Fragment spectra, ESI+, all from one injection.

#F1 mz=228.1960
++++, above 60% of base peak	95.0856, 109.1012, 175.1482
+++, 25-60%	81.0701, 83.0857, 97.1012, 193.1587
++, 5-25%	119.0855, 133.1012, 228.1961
Ion formula C13H26NO2+; adduct and structure open. Likely class: Fatty Acyls. Eluted at 416 s.
Peak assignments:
m/z 228.1961 C13H26NO2+ precursor
m/z 193.1587 C13H21O+ (loss of H2O + NH3)
m/z 175.1482 C13H19+ (loss of 2 H2O + NH3)
m/z 133.1012 C10H13+ (loss of C3H13NO2)
m/z 119.0855 C9H11+
m/z 109.1012 C8H13+
m/z 97.1012 C7H13+
m/z 95.0856 C7H11+
m/z 83.0857 C6H11+
m/z 81.0701 C6H9+

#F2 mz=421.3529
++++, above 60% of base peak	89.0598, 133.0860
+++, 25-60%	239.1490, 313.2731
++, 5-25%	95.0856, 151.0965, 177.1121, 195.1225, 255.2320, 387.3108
Ion C23H49O6+, likely [M+H]+ of C23H48O6; structure open. Likely class: Organooxygen compounds. Eluted at 416 s.
Peak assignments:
m/z 387.3108 C22H43O5+ (loss of CH6O)
m/z 239.1490 C10H23O6+
m/z 195.1225 C8H19O5+
m/z 151.0965 C6H15O4+
m/z 95.0856 C7H11+
Structure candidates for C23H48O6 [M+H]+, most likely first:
2-[2-[2-[2-(2-tridecoxyethoxy)ethoxy]ethoxy]ethoxy]ethanol, CCCCCCCCCCCCCOCCOCCOCCOCCOCCO: 0.30
CCCCCCC(C)CCCCCOCCOCCOCCOCCOCCO (in silico): 0.03
something else: 0.67

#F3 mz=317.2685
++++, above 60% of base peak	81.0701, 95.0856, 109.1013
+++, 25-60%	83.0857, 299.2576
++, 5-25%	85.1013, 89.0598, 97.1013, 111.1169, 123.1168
Lipid MG 15:0 (C18H36O4, [M+H]+); chains and positions are not fixed. Eluted at 402 s.
Peak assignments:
m/z 299.2576 C18H35O3+ (loss of H2O)
m/z 111.1169 C8H15+
m/z 109.1013 C8H13+
m/z 97.1013 C7H13+
m/z 95.0856 C7H11+
m/z 85.1013 C6H13+
m/z 83.0857 C6H11+
m/z 81.0701 C6H9+

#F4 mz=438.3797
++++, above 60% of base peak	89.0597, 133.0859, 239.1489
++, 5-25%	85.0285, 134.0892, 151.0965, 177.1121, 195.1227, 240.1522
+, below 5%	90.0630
Ion C23H52NO6+, likely [M+NH4]+ of C23H48O6; structure open. Likely class: Organooxygen compounds. Eluted at 413 s.
Peak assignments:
m/z 239.1489 C10H23O6+
m/z 195.1227 C8H19O5+
m/z 151.0965 C6H15O4+
m/z 85.0285 C4H5O2+
Structure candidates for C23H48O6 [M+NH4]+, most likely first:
2-[2-[2-[2-(2-tridecoxyethoxy)ethoxy]ethoxy]ethoxy]ethanol, CCCCCCCCCCCCCOCCOCCOCCOCCOCCO: 0.13
CCCCCCCCCCCC(C)OCCOCCOCCOCCOCCO (in silico): 0.08
CCCCCCCC(CCCCC)OCCOCCOCCOCCOCCO: 0.03
something else: 0.76

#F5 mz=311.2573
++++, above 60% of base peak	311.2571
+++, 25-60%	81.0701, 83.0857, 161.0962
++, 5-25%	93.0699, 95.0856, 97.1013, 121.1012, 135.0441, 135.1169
Ion formula C19H35O3+; adduct and structure open. Eluted at 399 s.
Peak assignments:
m/z 311.2571 C19H35O3+ precursor
m/z 161.0962 C11H13O+
m/z 97.1013 C7H13+
m/z 95.0856 C7H11+
m/z 93.0699 C7H9+
m/z 83.0857 C6H11+
m/z 81.0701 C6H9+

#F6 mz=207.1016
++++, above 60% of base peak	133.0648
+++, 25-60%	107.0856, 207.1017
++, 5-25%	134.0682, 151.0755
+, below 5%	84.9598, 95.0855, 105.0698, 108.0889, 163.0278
Ion formula C12H15O3+; adduct and structure open. Eluted at 404 s.
Peak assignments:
m/z 207.1017 C12H15O3+ precursor
m/z 151.0755 C9H11O2+ (loss of C3H4O)
m/z 133.0648 C9H9O+ (loss of C3H6O2)
m/z 107.0856 C8H11+
m/z 105.0698 C8H9+

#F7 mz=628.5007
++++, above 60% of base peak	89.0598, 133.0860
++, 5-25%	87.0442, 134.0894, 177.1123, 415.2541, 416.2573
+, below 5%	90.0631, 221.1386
Ion C32H70NO10+, likely [M+NH4]+ of C32H66O10; structure open. Likely class: Organooxygen compounds. Eluted at 429 s.
Peak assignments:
m/z 415.2541 C18H39O10+
m/z 177.1123 C8H17O4+
m/z 133.0860 C6H13O3+
m/z 89.0598 C4H9O2+
m/z 87.0442 C4H7O2+
Structure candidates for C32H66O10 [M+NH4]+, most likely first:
CCCCCCCCCCCCCCOCCOCCOCCOCCOCCOCCOCCOCCOCCO: 0.50
something else: 0.50

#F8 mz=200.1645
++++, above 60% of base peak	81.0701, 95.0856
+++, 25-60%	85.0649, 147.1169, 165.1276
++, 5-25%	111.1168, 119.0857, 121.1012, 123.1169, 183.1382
Ion formula C11H22NO2+; adduct and structure open. Eluted at 426 s.
Peak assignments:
m/z 183.1382 C11H19O2+ (loss of NH3)
m/z 165.1276 C11H17O+ (loss of H2O + NH3)
m/z 147.1169 C11H15+ (loss of 2 H2O + NH3)
m/z 119.0857 C9H11+ (loss of C2H11NO2)
m/z 111.1168 C8H15+ (loss of C3H7NO2)
m/z 95.0856 C7H11+
m/z 85.0649 C5H9O+
m/z 81.0701 C6H9+

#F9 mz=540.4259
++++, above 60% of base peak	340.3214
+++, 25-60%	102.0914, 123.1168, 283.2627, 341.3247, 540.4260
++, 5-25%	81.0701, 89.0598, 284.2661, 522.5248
Ion C31H58NO6+, likely [M+H]+ of C31H57NO6; structure open. Likely class: Fatty Acyls. Eluted at 429 s.
Peak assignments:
m/z 540.4260 C31H58NO6+ precursor
m/z 340.3214 C21H42NO2+
m/z 283.2627 C18H35O2+
m/z 102.0914 C5H12NO+
m/z 81.0701 C6H9+
Structure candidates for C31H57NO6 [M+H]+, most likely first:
CCCCCCCCCCCCCCCC(=O)OCCN1C(C)(C)CC(OC(=O)CCC(=O)O)CC1(C)C (in silico): 0.23
something else: 0.77

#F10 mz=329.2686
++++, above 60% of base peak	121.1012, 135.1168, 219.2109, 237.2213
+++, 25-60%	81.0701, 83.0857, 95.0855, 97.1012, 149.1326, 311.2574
Ion C19H37O4+, likely [M+H]+ of C19H36O4; structure open. Likely class: Glycerolipids. Eluted at 406 s.
Peak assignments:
m/z 311.2574 C19H35O3+ (loss of H2O)
m/z 237.2213 C16H29O+ (loss of C3H8O3)
m/z 219.2109 C16H27+
m/z 149.1326 C11H17+
m/z 97.1012 C7H13+
m/z 95.0855 C7H11+
m/z 83.0857 C6H11+
m/z 81.0701 C6H9+

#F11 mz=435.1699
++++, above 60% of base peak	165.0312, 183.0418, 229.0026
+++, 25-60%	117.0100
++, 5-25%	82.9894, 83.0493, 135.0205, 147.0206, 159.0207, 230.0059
Ion C19H33O7P2+, likely [M+H]+ of C19H32O7P2; structure open. Likely class: Benzene and substituted derivatives. Eluted at 409 s.
Peak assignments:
m/z 229.0026 C5H11O6P2+
m/z 165.0312 C5H10O4P+
m/z 159.0207 C6H8O3P+
m/z 147.0206 C5H8O3P+
m/z 135.0205 C4H8O3P+
m/z 83.0493 C5H7O+
m/z 82.9894 H4O3P+
Structure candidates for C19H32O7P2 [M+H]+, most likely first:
CC(C)(C)c1ccc(OP2OCC(CO)(COP(O)O)CO2)c(C(C)(C)C)c1 (in silico): 0.20
something else: 0.80

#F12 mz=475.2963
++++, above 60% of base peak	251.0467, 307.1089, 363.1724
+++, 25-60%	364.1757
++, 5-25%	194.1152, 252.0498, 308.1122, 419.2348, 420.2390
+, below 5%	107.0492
Ion C28H44O4P+, likely [M+H]+ of C28H43O4P; structure open. Likely class: Organic phosphoric acids and derivatives. Eluted at 417 s.
Peak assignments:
m/z 419.2348 C24H36O4P+ (loss of C4H8)
m/z 363.1724 C20H28O4P+
m/z 307.1089 C16H20O4P+
m/z 251.0467 C12H12O4P+
m/z 107.0492 C7H7O+
Structure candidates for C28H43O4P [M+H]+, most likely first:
bis(2,4-ditert-butylphenyl) hydrogen phosphate, CC(C)(C)c1ccc(OP(=O)(O)Oc2ccc(C(C)(C)C)cc2C(C)(C)C)c(C(C)(C)C)c1: 0.30
bis(2,6-ditert-butylphenyl) hydrogen phosphate, CC(C)(C)c1cccc(C(C)(C)C)c1OP(=O)(O)Oc1c(C(C)(C)C)cccc1C(C)(C)C: 0.07
CC(C)(C)CC(C)(C)c1ccc(OP(=O)(O)Oc2ccc(C(C)(C)CC(C)(C)C)cc2)cc1: 0.04
bis(3,5-ditert-butylphenyl) hydrogen phosphate, CC(C)(C)c1cc(OP(=O)(O)Oc2cc(C(C)(C)C)cc(C(C)(C)C)c2)cc(C(C)(C)C)c1: 0.03
something else: 0.56

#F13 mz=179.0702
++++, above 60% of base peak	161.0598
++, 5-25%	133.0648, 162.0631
Ion formula C10H11O3+; adduct and structure open. May be an in-source fragment. Eluted at 436 s.
Peak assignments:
m/z 161.0598 C10H9O2+ (loss of H2O)
m/z 133.0648 C9H9O+ (loss of CH2O2)

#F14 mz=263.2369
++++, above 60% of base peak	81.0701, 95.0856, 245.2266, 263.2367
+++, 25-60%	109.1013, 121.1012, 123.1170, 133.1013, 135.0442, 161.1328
Ion formula C18H31O+; adduct and structure open. Likely class: Fatty Acyls. May be an in-source fragment. Eluted at 421 s.
Peak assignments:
m/z 263.2367 C18H31O+ precursor
m/z 245.2266 C18H29+ (loss of H2O)
m/z 161.1328 C12H17+
m/z 133.1013 C10H13+
m/z 109.1013 C8H13+
m/z 95.0856 C7H11+
m/z 81.0701 C6H9+

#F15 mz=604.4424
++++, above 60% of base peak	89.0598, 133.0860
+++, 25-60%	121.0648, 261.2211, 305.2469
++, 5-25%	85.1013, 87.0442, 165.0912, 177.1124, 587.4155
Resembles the [M+NH4]+ spectrum of Nonoxynol-9 (CCCCCCCCCc1ccc(OCCOCCOCCOCCOCCOCCOCCOCCOCCO)cc1, m/z 634.4525); the precursor differs by -CH2O. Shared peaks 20, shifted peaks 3. That gives C32H58O9 ([M+NH4]+). The link is tentative. Eluted at 398 s.
Peak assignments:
m/z 587.4155 C32H59O9+ (loss of NH3)
m/z 305.2469 C20H33O2+
m/z 261.2211 C18H29O+
m/z 165.0912 C10H13O2+
m/z 121.0648 C8H9O+
m/z 87.0442 C4H7O2+
m/z 85.1013 C6H13+

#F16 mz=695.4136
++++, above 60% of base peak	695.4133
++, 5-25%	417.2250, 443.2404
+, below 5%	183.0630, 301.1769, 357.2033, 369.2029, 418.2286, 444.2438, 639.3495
Ion C39H60NaO9+, likely [M+Na]+ of C39H60O9; structure open. Likely class: Benzene and substituted derivatives. Eluted at 414 s.
Peak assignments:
m/z 695.4133 C39H60NaO9+ precursor
m/z 639.3495 C35H52NaO9+ (loss of C4H8)
m/z 443.2404 C24H36NaO6+
m/z 417.2250 C22H34NaO6+
m/z 369.2029 C21H30NaO4+
m/z 357.2033 C20H30NaO4+
m/z 301.1769 C17H26NaO3+
m/z 183.0630 C7H12NaO4+

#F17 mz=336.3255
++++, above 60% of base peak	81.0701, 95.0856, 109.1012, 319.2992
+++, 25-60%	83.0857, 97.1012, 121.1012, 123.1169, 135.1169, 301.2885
Ion C22H42NO+, likely [M+H]+ of C22H41NO; structure open. Eluted at 416 s.
Peak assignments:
m/z 319.2992 C22H39O+ (loss of NH3)
m/z 301.2885 C22H37+ (loss of H2O + NH3)
m/z 109.1012 C8H13+
m/z 97.1012 C7H13+
m/z 95.0856 C7H11+
m/z 83.0857 C6H11+
m/z 81.0701 C6H9+

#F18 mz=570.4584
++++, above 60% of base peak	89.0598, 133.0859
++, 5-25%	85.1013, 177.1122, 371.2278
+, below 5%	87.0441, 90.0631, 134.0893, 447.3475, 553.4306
Level 3: related to the [M+NH4]+ ion of Polidocanol, CCCCCCCCCCCCOCCOCCOCCOCCOCCOCCOCCOCCOCCO, with -CH2O (-30.0106 Da). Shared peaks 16, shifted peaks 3. Ion C29H64NO9+, neutral C29H60O9. The scaffold is a hypothesis. Eluted at 414 s.
Peak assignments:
m/z 553.4306 C29H61O9+ (loss of NH3)
m/z 371.2278 C16H35O9+
m/z 177.1122 C8H17O4+
m/z 133.0859 C6H13O3+
m/z 89.0598 C4H9O2+
m/z 87.0441 C4H7O2+
m/z 85.1013 C6H13+

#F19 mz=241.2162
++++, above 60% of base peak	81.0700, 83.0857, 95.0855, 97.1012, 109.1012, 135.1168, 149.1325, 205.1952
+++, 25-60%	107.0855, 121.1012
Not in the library, but it fragments like Lactobacillic acid (CCCCCCC1CC1CCCCCCCCCC(=O)O) offset by -56.0626 = -C4H8. (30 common, 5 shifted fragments) So [M+H]+ of C15H28O2. The formula is firmer than the structure. Eluted at 412 s.
Peak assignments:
m/z 205.1952 C15H25+ (loss of 2 H2O)
m/z 109.1012 C8H13+
m/z 107.0855 C8H11+
m/z 97.1012 C7H13+
m/z 95.0855 C7H11+
m/z 83.0857 C6H11+
m/z 81.0700 C6H9+

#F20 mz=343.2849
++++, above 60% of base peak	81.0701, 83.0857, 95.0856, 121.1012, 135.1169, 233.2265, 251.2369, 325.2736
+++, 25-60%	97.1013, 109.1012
Lipid MG 17:1 (C20H38O4, [M+H]+); chains and positions are not fixed. Eluted at 419 s.
Peak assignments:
m/z 325.2736 C20H37O3+ (loss of H2O)
m/z 251.2369 C17H31O+ (loss of C3H8O3)
m/z 233.2265 C17H29+
m/z 109.1012 C8H13+
m/z 97.1013 C7H13+
m/z 95.0856 C7H11+
m/z 83.0857 C6H11+
m/z 81.0701 C6H9+

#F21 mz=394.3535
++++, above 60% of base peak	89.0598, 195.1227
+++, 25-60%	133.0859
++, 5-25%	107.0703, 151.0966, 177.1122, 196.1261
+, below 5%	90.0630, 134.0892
Ion C21H48NO5+, likely [M+NH4]+ of C21H44O5; structure open. Likely class: Organooxygen compounds. Eluted at 415 s.
Peak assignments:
m/z 195.1227 C8H19O5+
m/z 151.0966 C6H15O4+
m/z 107.0703 C4H11O3+
Structure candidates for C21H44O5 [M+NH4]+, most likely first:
2-[2-[2-(2-tridecoxyethoxy)ethoxy]ethoxy]ethanol, CCCCCCCCCCCCCOCCOCCOCCOCCO: 0.13
2-[2-[2-(2-tridecan-7-yloxyethoxy)ethoxy]ethoxy]ethanol, CCCCCCC(CCCCCC)OCCOCCOCCOCCO: 0.06
CCCCCCCCCCCC(C)OCCOCCOCCOCCO (in silico): 0.04
something else: 0.77

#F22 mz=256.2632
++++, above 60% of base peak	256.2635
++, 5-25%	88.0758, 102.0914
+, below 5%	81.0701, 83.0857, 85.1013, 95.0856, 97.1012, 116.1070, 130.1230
Tentative: Palmitamide (C16H33NO, [M+H]+), CCCCCCCCCCCCCCCC(N)=O, or a close isomer. Shorthand FA 16:0 amide. Chain, branch and double-bond positions are not determined. Compound class: Lipids and lipid-like molecules > Fatty Acyls. Eluted at 428 s.
Peak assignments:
m/z 256.2635 C16H34NO+ precursor
m/z 130.1230 C7H16NO+
m/z 116.1070 C6H14NO+
m/z 102.0914 C5H12NO+
m/z 97.1012 C7H13+
m/z 95.0856 C7H11+
m/z 88.0758 C4H10NO+
m/z 85.1013 C6H13+
m/z 83.0857 C6H11+
m/z 81.0701 C6H9+

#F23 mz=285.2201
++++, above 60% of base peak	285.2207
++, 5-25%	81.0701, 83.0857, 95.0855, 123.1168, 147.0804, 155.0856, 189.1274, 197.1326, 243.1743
Ion C20H29O+, likely [M+H]+ of C20H28O; structure open. Likely class: Prenol lipids. Eluted at 441 s.
Peak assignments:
m/z 285.2207 C20H29O+ precursor
m/z 243.1743 C17H23O+ (loss of C3H6)
m/z 197.1326 C15H17+ (loss of C5H12O)
m/z 189.1274 C13H17O+ (loss of C7H12)
m/z 155.0856 C12H11+
m/z 147.0804 C10H11O+
m/z 95.0855 C7H11+
m/z 83.0857 C6H11+
m/z 81.0701 C6H9+
Structure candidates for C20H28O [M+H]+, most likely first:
7-Dehydroabietanone, CC(C)c1ccc2c(c1)C(=O)CC1C(C)(C)CCCC21C: 0.49
something else: 0.51

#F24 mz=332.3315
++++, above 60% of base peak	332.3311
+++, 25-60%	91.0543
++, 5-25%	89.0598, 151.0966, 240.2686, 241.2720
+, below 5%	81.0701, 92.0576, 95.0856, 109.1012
Benzyl-dimethyl-tetradecylammonium, CCCCCCCCCCCCCC[N+](C)(C)Cc1ccccc1 or a close isomer (C23H42N, [M]+). Likely class: Benzene and substituted derivatives. Eluted at 421 s.
Peak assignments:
m/z 332.3311 C23H42N+ precursor
m/z 240.2686 C16H34N+ (loss of C7H8)
m/z 109.1012 C8H13+
m/z 95.0856 C7H11+
m/z 91.0543 C7H7+
m/z 81.0701 C6H9+
Structure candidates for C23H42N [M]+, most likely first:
Benzyl-dimethyl-tetradecylammonium, CCCCCCCCCCCCCC[N+](C)(C)Cc1ccccc1: 0.93
something else: 0.07

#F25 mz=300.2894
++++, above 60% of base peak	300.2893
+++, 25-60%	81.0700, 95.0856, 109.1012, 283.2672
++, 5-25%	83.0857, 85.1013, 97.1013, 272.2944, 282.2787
Ion formula C18H38NO2+; adduct and structure open. Eluted at 412 s.
Peak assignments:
m/z 300.2893 C18H38NO2+ precursor
m/z 282.2787 C18H36NO+ (loss of H2O)
m/z 272.2944 C17H38NO+ (loss of CO)
m/z 109.1012 C8H13+
m/z 97.1013 C7H13+
m/z 95.0856 C7H11+
m/z 85.1013 C6H13+
m/z 83.0857 C6H11+
m/z 81.0700 C6H9+

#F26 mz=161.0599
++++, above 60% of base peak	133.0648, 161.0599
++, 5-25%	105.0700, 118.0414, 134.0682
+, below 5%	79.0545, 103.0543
Ion formula C10H9O2+; adduct and structure open. May be an in-source fragment. Eluted at 434 s.
Peak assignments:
m/z 161.0599 C10H9O2+ precursor
m/z 133.0648 C9H9O+ (loss of CO)
m/z 105.0700 C8H9+ (loss of C2O2)
m/z 103.0543 C8H7+ (loss of C2H2O2)
m/z 79.0545 C6H7+ (loss of C4H2O2)

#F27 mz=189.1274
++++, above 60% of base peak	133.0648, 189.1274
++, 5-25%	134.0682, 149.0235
Ion formula C13H17O+; adduct and structure open. Eluted at 413 s.
Peak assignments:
m/z 189.1274 C13H17O+ precursor
m/z 133.0648 C9H9O+ (loss of C4H8)

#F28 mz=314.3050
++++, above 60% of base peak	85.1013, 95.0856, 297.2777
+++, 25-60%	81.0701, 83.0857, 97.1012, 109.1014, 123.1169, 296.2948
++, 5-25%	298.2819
Tentative: Heptadecanoyl Ethanolamide (C19H39NO2, [M+H]+), CCCCCCCCCCCCCCCCC(=O)NCCO, or a close isomer. Chain isomers are possible. Eluted at 427 s.
Peak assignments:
m/z 297.2777 C19H37O2+ (loss of NH3)
m/z 296.2948 C19H38NO+ (loss of H2O)
m/z 109.1014 C8H13+
m/z 97.1012 C7H13+
m/z 95.0856 C7H11+
m/z 85.1013 C6H13+
m/z 83.0857 C6H11+
m/z 81.0701 C6H9+

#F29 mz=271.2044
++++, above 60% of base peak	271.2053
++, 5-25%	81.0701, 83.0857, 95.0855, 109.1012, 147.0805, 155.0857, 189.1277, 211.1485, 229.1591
Ion formula C19H27O+; adduct and structure open. Eluted at 427 s.
Peak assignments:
m/z 271.2053 C19H27O+ precursor
m/z 229.1591 C16H21O+ (loss of C3H6)
m/z 211.1485 C16H19+ (loss of C3H8O)
m/z 189.1277 C13H17O+ (loss of C6H10)
m/z 155.0857 C12H11+
m/z 147.0805 C10H11O+
m/z 109.1012 C8H13+
m/z 95.0855 C7H11+
m/z 83.0857 C6H11+
m/z 81.0701 C6H9+
Structure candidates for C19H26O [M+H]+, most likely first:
CC(C)c1ccc2c(c1)C(=O)CC1C(C)CCCC21C (in silico): 0.07
1,1,4a-trimethyl-7-propan-2-yl-3,4-dihydro-2H-fluoren-9-ol, CC(C)c1ccc2c(c1)C(O)=C1C(C)(C)CCCC12C: 0.05
something else: 0.88

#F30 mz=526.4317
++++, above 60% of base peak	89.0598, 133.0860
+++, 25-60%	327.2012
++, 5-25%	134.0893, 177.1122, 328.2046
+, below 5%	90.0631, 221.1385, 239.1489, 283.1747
Ion C27H60NO8+, likely [M+NH4]+ of C27H56O8; structure open. Likely class: Organooxygen compounds. Eluted at 410 s.
Peak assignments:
m/z 327.2012 C14H31O8+
m/z 239.1489 C10H23O6+
Structure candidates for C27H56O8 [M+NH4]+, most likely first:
CCCCCCCCCCCCCOCCOCCOCCOCCOCCOCCOCCO: 0.19
CCCCCCCCCCCC(C)OCCOCCOCCOCCOCCOCCOCCO (in silico): 0.10
something else: 0.71

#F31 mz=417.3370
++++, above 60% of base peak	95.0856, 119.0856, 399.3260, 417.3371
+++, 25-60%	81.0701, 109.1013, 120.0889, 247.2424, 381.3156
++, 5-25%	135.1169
Ion formula C27H45O3+; adduct and structure open. Eluted at 436 s.
Peak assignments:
m/z 417.3371 C27H45O3+ precursor
m/z 399.3260 C27H43O2+ (loss of H2O)
m/z 381.3156 C27H41O+ (loss of 2 H2O)
m/z 247.2424 C18H31+
m/z 119.0856 C9H11+
m/z 109.1013 C8H13+
m/z 95.0856 C7H11+
m/z 81.0701 C6H9+

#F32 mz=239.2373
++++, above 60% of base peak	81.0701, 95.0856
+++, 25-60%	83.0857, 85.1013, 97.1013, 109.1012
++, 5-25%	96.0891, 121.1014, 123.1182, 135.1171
Ion formula C16H31O+; adduct and structure open. Likely class: Fatty Acyls. Eluted at 429 s.
Peak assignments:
m/z 109.1012 C8H13+
m/z 97.1013 C7H13+
m/z 95.0856 C7H11+
m/z 85.1013 C6H13+
m/z 83.0857 C6H11+
m/z 81.0701 C6H9+

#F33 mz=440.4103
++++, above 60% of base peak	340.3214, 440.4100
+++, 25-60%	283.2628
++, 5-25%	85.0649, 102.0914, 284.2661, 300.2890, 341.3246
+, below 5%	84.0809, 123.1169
Ion C27H54NO3+, likely [M+H]+ of C27H53NO3; structure open. Eluted at 424 s.
Peak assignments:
m/z 440.4100 C27H54NO3+ precursor
m/z 340.3214 C21H42NO2+
m/z 300.2890 C18H38NO2+
m/z 283.2628 C18H35O2+
m/z 102.0914 C5H12NO+
m/z 85.0649 C5H9O+
m/z 84.0809 C5H10N+
Structure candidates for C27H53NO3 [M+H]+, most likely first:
CCCCCCCCCCCCCCCC(=O)OCCN1C(C)(C)CC(O)CC1(C)C (in silico): 0.20
something else: 0.80

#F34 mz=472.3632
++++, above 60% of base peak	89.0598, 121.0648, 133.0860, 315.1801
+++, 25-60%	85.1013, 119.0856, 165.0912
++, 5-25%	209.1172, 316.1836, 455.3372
Ion C26H50NO6+, likely [M+NH4]+ of C26H46O6; structure open. Likely class: Benzene and substituted derivatives. Eluted at 406 s.
Peak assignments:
m/z 455.3372 C26H47O6+ (loss of NH3)
m/z 315.1801 C16H27O6+
m/z 209.1172 C12H17O3+
m/z 165.0912 C10H13O2+
m/z 121.0648 C8H9O+
m/z 119.0856 C9H11+
m/z 85.1013 C6H13+
Structure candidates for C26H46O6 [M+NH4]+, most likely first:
CCCCCCCC(C)(C)c1ccc(OCCOCCOCCOCCOCCO)cc1 (in silico): 0.07
CCCCCCCCCCc1ccc(OCCOCCOCCOCCOCCO)cc1 (in silico): 0.06
something else: 0.87

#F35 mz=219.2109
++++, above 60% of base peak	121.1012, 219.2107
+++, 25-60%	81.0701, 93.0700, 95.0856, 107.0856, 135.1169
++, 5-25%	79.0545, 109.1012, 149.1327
Ion formula C16H27+; adduct and structure open. May be an in-source fragment. Eluted at 403 s.
Peak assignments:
m/z 219.2107 C16H27+ precursor
m/z 149.1327 C11H17+ (loss of C5H10)
m/z 109.1012 C8H13+
m/z 107.0856 C8H11+
m/z 95.0856 C7H11+
m/z 93.0700 C7H9+
m/z 81.0701 C6H9+
m/z 79.0545 C6H7+

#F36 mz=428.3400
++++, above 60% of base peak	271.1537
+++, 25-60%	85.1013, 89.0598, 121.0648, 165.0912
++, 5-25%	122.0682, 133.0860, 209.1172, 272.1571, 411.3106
Ion C24H46NO5+, likely [M+NH4]+ of C24H42O5; structure open. Eluted at 401 s.
Peak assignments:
m/z 411.3106 C24H43O5+ (loss of NH3)
m/z 271.1537 C14H23O5+
m/z 209.1172 C12H17O3+
m/z 165.0912 C10H13O2+
m/z 121.0648 C8H9O+
m/z 85.1013 C6H13+

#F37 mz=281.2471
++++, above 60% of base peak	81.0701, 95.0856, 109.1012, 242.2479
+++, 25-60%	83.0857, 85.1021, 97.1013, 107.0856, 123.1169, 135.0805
Ion formula C18H33O2+; adduct and structure open. Likely class: Fatty Acyls. Eluted at 407 s.
Peak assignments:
m/z 135.0805 C9H11O+
m/z 109.1012 C8H13+
m/z 107.0856 C8H11+
m/z 97.1013 C7H13+
m/z 95.0856 C7H11+
m/z 85.1021 C6H13+
m/z 83.0857 C6H11+
m/z 81.0701 C6H9+

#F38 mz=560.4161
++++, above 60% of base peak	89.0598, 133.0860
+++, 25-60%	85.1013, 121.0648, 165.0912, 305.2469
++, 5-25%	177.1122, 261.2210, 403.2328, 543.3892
Ion C30H58NO8+, likely [M+NH4]+ of C30H54O8; structure open. Eluted at 398 s.
Peak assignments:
m/z 543.3892 C30H55O8+ (loss of NH3)
m/z 403.2328 C20H35O8+
m/z 305.2469 C20H33O2+
m/z 261.2210 C18H29O+
m/z 165.0912 C10H13O2+
m/z 121.0648 C8H9O+
m/z 85.1013 C6H13+

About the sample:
Organisms in the study include: Homo sapiens, Propionibacterium acnes
Instrument: Q Exactive
Preparation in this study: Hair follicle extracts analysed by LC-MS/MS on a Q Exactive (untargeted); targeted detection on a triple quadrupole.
This injection: material: hair follicle extract
Title: hair follicles propimycin detection
Accession: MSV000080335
